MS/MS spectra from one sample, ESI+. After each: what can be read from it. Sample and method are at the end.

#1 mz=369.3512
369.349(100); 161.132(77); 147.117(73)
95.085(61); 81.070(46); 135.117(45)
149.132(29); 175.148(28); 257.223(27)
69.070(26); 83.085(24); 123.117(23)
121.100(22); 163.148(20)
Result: Ion formula C27H45+; adduct and structure open. Likely class: Steroids and steroid derivatives. Estimated probability 1.00.
Assigned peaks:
  369.349 C27H45+ (precursor)
  175.148 C13H19+
  163.148 C12H19+
  161.132 C12H17+
  149.132 C11H17+
  147.117 C11H15+
  135.117 C10H15+
  123.117 C9H15+
  121.100 C9H13+
  95.085 C7H11+
  83.085 C6H11+
  81.070 C6H9+
  69.070 C5H9+

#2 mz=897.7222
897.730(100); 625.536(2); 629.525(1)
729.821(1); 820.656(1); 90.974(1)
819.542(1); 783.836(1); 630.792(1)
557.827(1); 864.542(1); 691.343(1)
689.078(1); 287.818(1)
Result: Not annotated.

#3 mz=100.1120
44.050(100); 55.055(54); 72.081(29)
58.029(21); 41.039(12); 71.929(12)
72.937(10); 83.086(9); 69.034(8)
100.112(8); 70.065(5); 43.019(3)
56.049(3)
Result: Ion C6H14N+, likely [M+H]+ of C6H13N; structure open. Estimated probability 0.97.
Assigned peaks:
  100.112 C6H14N+ (precursor)
  83.086 C6H11+
  72.081 C4H10N+
  70.065 C4H8N+
  55.055 C4H7+
  44.050 C2H6N+
  41.039 C3H5+
Ranked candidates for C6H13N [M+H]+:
  CC1CCCCN1: 13%
  Cyclohexylamine, NC1CCCCC1: 6%
  2,5-dimethylpyrrolidine, CC1CCC(C)N1: 3%
  not listed: 78%

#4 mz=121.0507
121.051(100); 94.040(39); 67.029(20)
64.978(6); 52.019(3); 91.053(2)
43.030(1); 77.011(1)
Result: Putatively Purine (C5H4N4, [M+H]+): c1ncc2nc[nH]c2n1 No standard was run, so an isomer is possible.
Assigned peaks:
  121.051 C5H5N4+ (precursor)
  94.040 C4H4N3+
  67.029 C3H3N2+
  52.019 C3H2N+

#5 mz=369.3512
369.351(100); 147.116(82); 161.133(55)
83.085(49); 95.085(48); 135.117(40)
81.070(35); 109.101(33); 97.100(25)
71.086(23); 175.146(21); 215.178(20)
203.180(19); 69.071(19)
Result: Ion formula C27H45+; adduct and structure open. Estimated probability 1.00.
Assigned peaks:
  369.351 C27H45+ (precursor)
  215.178 C16H23+
  203.180 C15H23+
  175.146 C13H19+
  161.133 C12H17+
  147.116 C11H15+
  135.117 C10H15+
  109.101 C8H13+
  97.100 C7H13+
  95.085 C7H11+
  83.085 C6H11+
  81.070 C6H9+
  71.086 C5H11+
  69.071 C5H9+

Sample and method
Organism: Homo sapiens
Acquired on: 6545 Q-TOF LC/MS
Title: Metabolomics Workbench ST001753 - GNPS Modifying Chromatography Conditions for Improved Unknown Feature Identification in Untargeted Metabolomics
Keywords: GNPS
Accession: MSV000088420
